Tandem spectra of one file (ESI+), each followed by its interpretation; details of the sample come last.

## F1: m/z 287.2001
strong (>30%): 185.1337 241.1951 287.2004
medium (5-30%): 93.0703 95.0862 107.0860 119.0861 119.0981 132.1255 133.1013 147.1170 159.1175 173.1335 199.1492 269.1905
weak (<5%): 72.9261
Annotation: Composition C19H27O2+; not identified further. Confidence 1.00. Observed at 4.4 min.
Peak formulas, by exact mass: 93.0703: C7H9+ | 95.0862: C7H11+ | 107.0860: C8H11+ | 119.0861: C9H11+ | 133.1013: C10H13+ | 147.1170: C11H15+ | 159.1175: C12H15+ | 173.1335: C13H17+ | 185.1337: C14H17+ | 199.1492: C15H19+ (loss of C4H8O2) | 241.1951: C18H25+ (loss of CH2O2) | 269.1905: C19H25O+ (loss of H2O) | 287.2004: precursor

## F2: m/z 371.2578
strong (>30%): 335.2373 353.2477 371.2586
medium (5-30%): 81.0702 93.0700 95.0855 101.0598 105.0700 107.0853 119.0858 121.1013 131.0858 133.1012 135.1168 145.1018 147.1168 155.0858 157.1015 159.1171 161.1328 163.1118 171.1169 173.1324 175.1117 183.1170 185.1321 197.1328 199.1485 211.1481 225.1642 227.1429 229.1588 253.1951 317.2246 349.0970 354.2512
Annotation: Composition C24H35O3+; not identified further. Class: Steroids and steroid derivatives. Confidence 1.00. Observed at 4.4 min.
Peak formulas, by exact mass: 81.0702: C6H9+ | 93.0700: C7H9+ | 95.0855: C7H11+ | 101.0598: C5H9O2+ | 105.0700: C8H9+ | 107.0853: C8H11+ | 119.0858: C9H11+ | 121.1013: C9H13+ | 131.0858: C10H11+ | 133.1012: C10H13+ | 135.1168: C10H15+ | 145.1018: C11H13+ | 147.1168: C11H15+ | 155.0858: C12H11+ | 157.1015: C12H13+ | 159.1171: C12H15+ | 161.1328: C12H17+ | 163.1118: C11H15O+ | 171.1169: C13H15+ | 173.1324: C13H17+ | 175.1117: C12H15O+ | 183.1170: C14H15+ | 185.1321: C14H17+ | 197.1328: C15H17+ | 199.1485: C15H19+ | 211.1481: C16H19+ | 225.1642: C17H21+ | 227.1429: C16H19O+ | 229.1588: C16H21O+ | 253.1951: C19H25+ | 335.2373: C24H31O+ (loss of 2 H2O) | 353.2477: C24H33O2+ (loss of H2O) | 371.2586: precursor

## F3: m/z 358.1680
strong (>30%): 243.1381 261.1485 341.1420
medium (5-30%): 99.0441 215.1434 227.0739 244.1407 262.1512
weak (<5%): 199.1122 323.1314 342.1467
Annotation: Composition C17H28NO5S+; not identified further. Confidence 0.97. Observed at 4.4 min.
Peak formulas, by exact mass: 99.0441: C5H7O2+ | 215.1434: C15H19O+ | 227.0739: C11H15O3S+ | 243.1381: C16H19O2+ | 261.1485: C16H21O3+ (loss of CH7NO2S) | 341.1420: C17H25O5S+ (loss of NH3)

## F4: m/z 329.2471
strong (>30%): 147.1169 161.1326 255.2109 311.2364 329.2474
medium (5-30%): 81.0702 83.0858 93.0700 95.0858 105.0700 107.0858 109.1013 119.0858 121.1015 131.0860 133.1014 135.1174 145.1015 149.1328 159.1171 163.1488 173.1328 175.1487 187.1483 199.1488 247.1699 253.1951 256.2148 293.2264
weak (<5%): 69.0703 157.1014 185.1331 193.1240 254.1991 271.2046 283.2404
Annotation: Composition C22H33O2+; not identified further. Class: Steroids and steroid derivatives. May be an in-source fragment. Confidence 1.00. Observed at 4.5 min.
Peak formulas, by exact mass: 69.0703: C5H9+ | 81.0702: C6H9+ | 83.0858: C6H11+ | 93.0700: C7H9+ | 95.0858: C7H11+ | 105.0700: C8H9+ | 107.0858: C8H11+ | 109.1013: C8H13+ | 119.0858: C9H11+ | 121.1015: C9H13+ | 131.0860: C10H11+ | 133.1014: C10H13+ | 135.1174: C10H15+ | 145.1015: C11H13+ | 147.1169: C11H15+ | 149.1328: C11H17+ | 157.1014: C12H13+ | 159.1171: C12H15+ | 161.1326: C12H17+ | 163.1488: C12H19+ | 173.1328: C13H17+ | 175.1487: C13H19+ | 185.1331: C14H17+ | 187.1483: C14H19+ | 199.1488: C15H19+ | 247.1699: C16H23O2+ (loss of C6H10) | 253.1951: C19H25+ (loss of C3H8O2) | 255.2109: C19H27+ (loss of C3H6O2) | 293.2264: C22H29+ (loss of 2 H2O) | 311.2364: C22H31O+ (loss of H2O) | 329.2474: precursor

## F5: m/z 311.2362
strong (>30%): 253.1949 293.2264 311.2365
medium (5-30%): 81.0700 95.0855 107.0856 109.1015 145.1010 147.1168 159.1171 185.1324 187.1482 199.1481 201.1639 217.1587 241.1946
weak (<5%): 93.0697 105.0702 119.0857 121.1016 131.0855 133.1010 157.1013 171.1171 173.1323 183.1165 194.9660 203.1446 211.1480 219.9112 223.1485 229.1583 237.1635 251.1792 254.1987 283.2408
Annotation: Composition C22H31O+; not identified further. Confidence 0.99. Observed at 4.5 min.
Peak formulas, by exact mass: 81.0700: C6H9+ | 93.0697: C7H9+ | 95.0855: C7H11+ | 105.0702: C8H9+ | 107.0856: C8H11+ | 109.1015: C8H13+ | 119.0857: C9H11+ | 121.1016: C9H13+ | 131.0855: C10H11+ | 133.1010: C10H13+ | 145.1010: C11H13+ | 147.1168: C11H15+ | 157.1013: C12H13+ | 159.1171: C12H15+ | 171.1171: C13H15+ | 173.1323: C13H17+ | 183.1165: C14H15+ | 185.1324: C14H17+ | 187.1482: C14H19+ | 199.1481: C15H19+ | 201.1639: C15H21+ | 211.1480: C16H19+ | 217.1587: C15H21O+ (loss of C7H10) | 223.1485: C17H19+ (loss of C5H12O) | 229.1583: C16H21O+ (loss of C6H10) | 237.1635: C18H21+ (loss of C4H10O) | 241.1946: C18H25+ (loss of C4H6O) | 251.1792: C19H23+ (loss of C3H8O) | 253.1949: C19H25+ (loss of C3H6O) | 293.2264: C22H29+ (loss of H2O) | 311.2365: precursor

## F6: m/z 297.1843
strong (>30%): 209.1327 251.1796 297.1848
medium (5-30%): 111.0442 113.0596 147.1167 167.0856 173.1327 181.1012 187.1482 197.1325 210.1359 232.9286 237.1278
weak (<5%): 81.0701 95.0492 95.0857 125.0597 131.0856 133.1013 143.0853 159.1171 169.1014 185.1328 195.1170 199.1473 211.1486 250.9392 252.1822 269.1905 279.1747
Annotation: C20H25O2+; most likely C20H24O2 as [M+H]+. No structure assigned. Confidence 0.94. Observed at 4.5 min.
Peak formulas, by exact mass: 111.0442: C6H7O2+ | 113.0596: C6H9O2+ | 143.0853: C11H11+ | 147.1167: C11H15+ | 159.1171: C12H15+ | 167.0856: C13H11+ | 169.1014: C13H13+ | 173.1327: C13H17+ | 181.1012: C14H13+ | 187.1482: C14H19+ | 197.1325: C15H17+ | 209.1327: C16H17+ (loss of C4H8O2) | 237.1278: C17H17O+ (loss of C3H8O) | 251.1796: C19H23+ (loss of CH2O2) | 279.1747: C20H23O+ (loss of H2O) | 297.1848: precursor
Possible structures for C20H24O2 [M+H]+ (probability): CC(C)c1ccc2c(c1)CCC1C3=C(CCC21C)C(=O)OC3: 0.44 | not listed: 0.56

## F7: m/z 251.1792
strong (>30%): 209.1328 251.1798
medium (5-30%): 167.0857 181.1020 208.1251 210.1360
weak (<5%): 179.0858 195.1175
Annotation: Composition C19H23+; not identified further. Confidence 1.00. Observed at 4.5 min.
Peak formulas, by exact mass: 167.0857: C13H11+ (loss of C6H12) | 181.1020: C14H13+ (loss of C5H10) | 195.1175: C15H15+ (loss of C4H8) | 208.1251: C16H16+• | 209.1328: C16H17+ (loss of C3H6) | 251.1798: precursor

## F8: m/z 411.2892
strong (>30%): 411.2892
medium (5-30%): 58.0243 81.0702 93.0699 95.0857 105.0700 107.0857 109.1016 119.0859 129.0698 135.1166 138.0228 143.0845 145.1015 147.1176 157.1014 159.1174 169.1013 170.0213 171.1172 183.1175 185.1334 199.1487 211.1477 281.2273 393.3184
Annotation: Composition C27H39O3+; not identified further. Class: Steroids and steroid derivatives. Confidence 0.96. Observed at 4.5 min.
Peak formulas, by exact mass: 81.0702: C6H9+ | 93.0699: C7H9+ | 95.0857: C7H11+ | 105.0700: C8H9+ | 107.0857: C8H11+ | 109.1016: C8H13+ | 119.0859: C9H11+ | 129.0698: C10H9+ | 135.1166: C10H15+ | 145.1015: C11H13+ | 147.1176: C11H15+ | 157.1014: C12H13+ | 159.1174: C12H15+ | 169.1013: C13H13+ | 171.1172: C13H15+ | 183.1175: C14H15+ | 185.1334: C14H17+ | 199.1487: C15H19+ | 211.1477: C16H19+ | 281.2273: C21H29+ | 411.2892: precursor
Possible structures (probability): C=C1C(=CC=C2CCCC3(C)C2CCC3C(C)C=CC(=O)C2CC2)CC(O)CC1O as [M+H]+: 0.07 | CC(CC(=O)OCC=CCO)C1CCC2C3C(O)CC4CC(=O)CCC4(C)C3CCC12C as [M+H-2H2O]+: 0.06 | not listed: 0.87

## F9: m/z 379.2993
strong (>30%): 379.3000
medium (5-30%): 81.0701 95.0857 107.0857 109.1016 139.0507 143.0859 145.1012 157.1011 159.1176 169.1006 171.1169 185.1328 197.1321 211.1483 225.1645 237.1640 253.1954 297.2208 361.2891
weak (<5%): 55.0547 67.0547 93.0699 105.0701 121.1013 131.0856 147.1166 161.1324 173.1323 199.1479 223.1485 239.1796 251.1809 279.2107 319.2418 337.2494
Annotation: Composition C27H39O+; not identified further. Class: Steroids and steroid derivatives. Confidence 0.99. Observed at 4.5 min.
Peak formulas, by exact mass: 55.0547: C4H7+ | 67.0547: C5H7+ | 81.0701: C6H9+ | 93.0699: C7H9+ | 95.0857: C7H11+ | 105.0701: C8H9+ | 107.0857: C8H11+ | 109.1016: C8H13+ | 121.1013: C9H13+ | 131.0856: C10H11+ | 143.0859: C11H11+ | 145.1012: C11H13+ | 147.1166: C11H15+ | 157.1011: C12H13+ | 159.1176: C12H15+ | 161.1324: C12H17+ | 169.1006: C13H13+ | 171.1169: C13H15+ | 173.1323: C13H17+ | 185.1328: C14H17+ | 197.1321: C15H17+ | 199.1479: C15H19+ | 211.1483: C16H19+ | 223.1485: C17H19+ | 225.1645: C17H21+ | 237.1640: C18H21+ | 239.1796: C18H23+ | 253.1954: C19H25+ | 279.2107: C21H27+ | 297.2208: C21H29O+ (loss of C6H10) | 319.2418: C24H31+ (loss of C3H8O) | 361.2891: C27H37+ (loss of H2O) | 379.3000: precursor

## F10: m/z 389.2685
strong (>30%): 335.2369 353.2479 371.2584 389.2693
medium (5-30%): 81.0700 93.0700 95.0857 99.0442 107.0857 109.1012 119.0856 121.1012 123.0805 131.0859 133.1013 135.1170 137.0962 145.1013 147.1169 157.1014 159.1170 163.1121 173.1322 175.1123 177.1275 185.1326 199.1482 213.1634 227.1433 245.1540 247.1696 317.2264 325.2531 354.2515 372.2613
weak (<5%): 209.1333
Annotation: Composition C24H37O4+; not identified further. Class: Steroids and steroid derivatives. Confidence 1.00. Observed at 4.5 min.
Peak formulas, by exact mass: 81.0700: C6H9+ | 93.0700: C7H9+ | 95.0857: C7H11+ | 99.0442: C5H7O2+ | 107.0857: C8H11+ | 109.1012: C8H13+ | 119.0856: C9H11+ | 121.1012: C9H13+ | 123.0805: C8H11O+ | 131.0859: C10H11+ | 133.1013: C10H13+ | 135.1170: C10H15+ | 137.0962: C9H13O+ | 145.1013: C11H13+ | 147.1169: C11H15+ | 157.1014: C12H13+ | 159.1170: C12H15+ | 163.1121: C11H15O+ | 173.1322: C13H17+ | 175.1123: C12H15O+ | 177.1275: C12H17O+ | 185.1326: C14H17+ | 199.1482: C15H19+ | 209.1333: C16H17+ | 213.1634: C16H21+ | 227.1433: C16H19O+ | 245.1540: C16H21O2+ | 247.1696: C16H23O2+ | 317.2264: C24H29+ (loss of H8O4) | 325.2531: C23H33O+ (loss of CH2O2 + H2O) | 335.2369: C24H31O+ (loss of 3 H2O) | 353.2479: C24H33O2+ (loss of 2 H2O) | 371.2584: C24H35O3+ (loss of H2O) | 389.2693: precursor

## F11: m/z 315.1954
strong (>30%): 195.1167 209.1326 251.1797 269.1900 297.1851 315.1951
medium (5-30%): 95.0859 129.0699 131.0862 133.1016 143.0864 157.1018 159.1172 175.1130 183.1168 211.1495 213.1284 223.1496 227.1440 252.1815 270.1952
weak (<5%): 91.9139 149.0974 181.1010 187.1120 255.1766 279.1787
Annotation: Composition C20H27O3+; not identified further. Class: Prenol lipids. Confidence 1.00. Observed at 4.6 min.
Peak formulas, by exact mass: 95.0859: C7H11+ | 129.0699: C10H9+ | 131.0862: C10H11+ | 133.1016: C10H13+ | 143.0864: C11H11+ | 157.1018: C12H13+ | 159.1172: C12H15+ | 181.1010: C14H13+ | 183.1168: C14H15+ | 187.1120: C13H15O+ | 195.1167: C15H15+ | 209.1326: C16H17+ | 213.1284: C15H17O+ | 227.1440: C16H19O+ (loss of C4H8O2) | 251.1797: C19H23+ (loss of CH2O2 + H2O) | 269.1900: C19H25O+ (loss of CH2O2) | 297.1851: C20H25O2+ (loss of H2O) | 315.1951: precursor

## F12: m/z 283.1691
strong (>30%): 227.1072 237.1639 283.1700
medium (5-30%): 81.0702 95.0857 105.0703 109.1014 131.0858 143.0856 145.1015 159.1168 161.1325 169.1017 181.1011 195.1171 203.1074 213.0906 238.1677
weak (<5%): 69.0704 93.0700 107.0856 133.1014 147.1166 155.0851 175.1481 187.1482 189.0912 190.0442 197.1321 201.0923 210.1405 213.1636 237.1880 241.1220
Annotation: Composition C19H23O2+; not identified further. Confidence 0.90. Observed at 4.6 min.
Peak formulas, by exact mass: 81.0702: C6H9+ | 95.0857: C7H11+ | 105.0703: C8H9+ | 107.0856: C8H11+ | 109.1014: C8H13+ | 131.0858: C10H11+ | 133.1014: C10H13+ | 143.0856: C11H11+ | 145.1015: C11H13+ | 147.1166: C11H15+ | 159.1168: C12H15+ | 161.1325: C12H17+ | 169.1017: C13H13+ | 175.1481: C13H19+ | 181.1011: C14H13+ | 187.1482: C14H19+ (loss of C5H4O2) | 195.1171: C15H15+ (loss of C4H8O2) | 203.1074: C13H15O2+ (loss of C6H8) | 213.0906: C14H13O2+ (loss of C5H10) | 213.1636: C16H21+ (loss of C3H2O2) | 227.1072: C15H15O2+ (loss of C4H8) | 237.1639: C18H21+ (loss of CH2O2) | 283.1700: precursor

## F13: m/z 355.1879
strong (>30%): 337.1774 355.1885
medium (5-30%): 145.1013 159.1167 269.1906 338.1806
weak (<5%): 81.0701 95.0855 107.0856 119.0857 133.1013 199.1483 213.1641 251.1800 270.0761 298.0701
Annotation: C20H28NaO4+; most likely C20H28O4 as [M+Na]+. No structure assigned. Class: Prenol lipids. Confidence 0.98. Observed at 4.6 min.
Peak formulas, by exact mass: 133.1013: C10H13+ | 145.1013: C11H13+ | 159.1167: C12H15+ | 269.1906: C19H25O+ (loss of CH3NaO3) | 337.1774: C20H26NaO3+ (loss of H2O) | 355.1885: precursor

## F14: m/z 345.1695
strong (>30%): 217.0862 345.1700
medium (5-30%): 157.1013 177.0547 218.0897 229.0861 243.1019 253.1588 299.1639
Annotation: Composition C20H25O5+; not identified further. Class: Prenol lipids. Confidence 1.00. Observed at 4.6 min.
Peak formulas, by exact mass: 157.1013: C12H13+ | 177.0547: C10H9O3+ | 217.0862: C13H13O3+ | 229.0861: C14H13O3+ | 243.1019: C15H15O3+ | 253.1588: C18H21O+ (loss of C2H4O4) | 299.1639: C19H23O3+ (loss of CH2O2) | 345.1700: precursor

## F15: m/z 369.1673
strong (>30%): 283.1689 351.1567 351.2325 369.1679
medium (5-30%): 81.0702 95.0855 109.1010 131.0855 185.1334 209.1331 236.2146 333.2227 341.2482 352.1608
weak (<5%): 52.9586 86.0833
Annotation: C20H26NaO5+; most likely C20H26O5 as [M+Na]+. No structure assigned. Confidence 0.92. Observed at 4.6 min.
Peak formulas, by exact mass: 81.0702: C6H9+ | 95.0855: C7H11+ | 109.1010: C8H13+ | 131.0855: C10H11+ | 185.1334: C14H17+ | 209.1331: C16H17+ | 283.1689: C19H23O2+ (loss of CH3NaO3) | 351.1567: C20H24NaO4+ (loss of H2O) | 369.1679: precursor

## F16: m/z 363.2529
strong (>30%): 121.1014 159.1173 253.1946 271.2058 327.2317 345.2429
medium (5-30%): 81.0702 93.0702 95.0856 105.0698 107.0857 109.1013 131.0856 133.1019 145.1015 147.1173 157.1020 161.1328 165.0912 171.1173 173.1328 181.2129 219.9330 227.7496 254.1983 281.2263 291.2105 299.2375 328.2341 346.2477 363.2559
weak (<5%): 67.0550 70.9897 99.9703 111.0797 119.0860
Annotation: C22H35O4+; most likely C22H34O4 as [M+H]+. No structure assigned. Class: Steroids and steroid derivatives. Confidence 0.82. Observed at 4.7 min.
Peak formulas, by exact mass: 67.0550: C5H7+ | 81.0702: C6H9+ | 93.0702: C7H9+ | 95.0856: C7H11+ | 105.0698: C8H9+ | 107.0857: C8H11+ | 109.1013: C8H13+ | 111.0797: C7H11O+ | 119.0860: C9H11+ | 121.1014: C9H13+ | 131.0856: C10H11+ | 133.1019: C10H13+ | 145.1015: C11H13+ | 147.1173: C11H15+ | 157.1020: C12H13+ | 159.1173: C12H15+ | 161.1328: C12H17+ | 165.0912: C10H13O2+ | 171.1173: C13H15+ | 173.1328: C13H17+ | 253.1946: C19H25+ | 271.2058: C19H27O+ (loss of C3H8O3) | 281.2263: C21H29+ (loss of CH6O4) | 291.2105: C22H27+ (loss of H8O4) | 299.2375: C21H31O+ (loss of CH2O2 + H2O) | 327.2317: C22H31O2+ (loss of 2 H2O) | 345.2429: C22H33O3+ (loss of H2O) | 363.2559: precursor
Possible structures (probability): Dinorhyocholic acid, CC(C(=O)O)C1CCC2C3C(O)C(O)C4CC(O)CCC4(C)C3CCC12C as [M+H-H2O]+: 0.12 | CC1C(=O)OC2CC3C4CCC5CC(O)C(O)CC5(C)C4CCC3(C)C21 as [M+H]+: 0.09 | CC(C(=O)O)C1CCC2C3CCC4CC(O)CCC4(C)C3C(=O)CC12C as [M+H]+: 0.08 | Dinoravicholic acid, CC(C(=O)O)C1C(O)CC2C3C(O)CC4CC(O)CCC4(C)C3CCC21C as [M+H-H2O]+: 0.07 | not listed: 0.64

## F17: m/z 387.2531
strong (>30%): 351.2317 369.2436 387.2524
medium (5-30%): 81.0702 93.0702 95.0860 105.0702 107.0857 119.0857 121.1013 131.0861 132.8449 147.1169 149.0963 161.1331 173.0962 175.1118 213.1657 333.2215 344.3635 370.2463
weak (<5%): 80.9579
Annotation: C24H35O4+; most likely C24H34O4 as [M+H]+. No structure assigned. Class: Steroids and steroid derivatives. Confidence 0.85. Observed at 4.8 min.
Peak formulas, by exact mass: 81.0702: C6H9+ | 93.0702: C7H9+ | 95.0860: C7H11+ | 105.0702: C8H9+ | 107.0857: C8H11+ | 119.0857: C9H11+ | 121.1013: C9H13+ | 131.0861: C10H11+ | 147.1169: C11H15+ | 149.0963: C10H13O+ | 161.1331: C12H17+ | 173.0962: C12H13O+ | 175.1118: C12H15O+ | 333.2215: C24H29O+ (loss of 3 H2O) | 351.2317: C24H31O2+ (loss of 2 H2O) | 369.2436: C24H33O3+ (loss of H2O) | 387.2524: precursor

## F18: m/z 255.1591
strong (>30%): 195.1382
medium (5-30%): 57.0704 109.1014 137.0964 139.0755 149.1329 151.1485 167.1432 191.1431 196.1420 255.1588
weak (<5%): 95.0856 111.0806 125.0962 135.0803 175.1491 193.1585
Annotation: C14H23O4+; most likely C14H22O4 as [M+H]+. No structure assigned. Confidence 0.91. Observed at 4.8 min.
Peak formulas, by exact mass: 57.0704: C4H9+ | 95.0856: C7H11+ | 109.1014: C8H13+ | 125.0962: C8H13O+ | 135.0803: C9H11O+ | 137.0964: C9H13O+ | 139.0755: C8H11O2+ | 149.1329: C11H17+ | 151.1485: C11H19+ | 167.1432: C11H19O+ (loss of C3H4O3) | 191.1431: C13H19O+ (loss of CH2O2 + H2O) | 193.1585: C13H21O+ (loss of CH2O3) | 195.1382: C12H19O2+ (loss of C2H4O2) | 255.1588: precursor

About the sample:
Sample origin: Rattus norvegicus
Mass spectrometer: Q Exactive
Study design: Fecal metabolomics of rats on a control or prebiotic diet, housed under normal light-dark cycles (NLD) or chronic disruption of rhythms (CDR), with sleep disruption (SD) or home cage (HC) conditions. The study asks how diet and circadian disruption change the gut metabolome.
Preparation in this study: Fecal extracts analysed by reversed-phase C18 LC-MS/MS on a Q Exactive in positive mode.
Material: feces
Setting: chronic disruption of rhythms
Treatment: control diet
Data set: ONR Primary - Rat - fecal
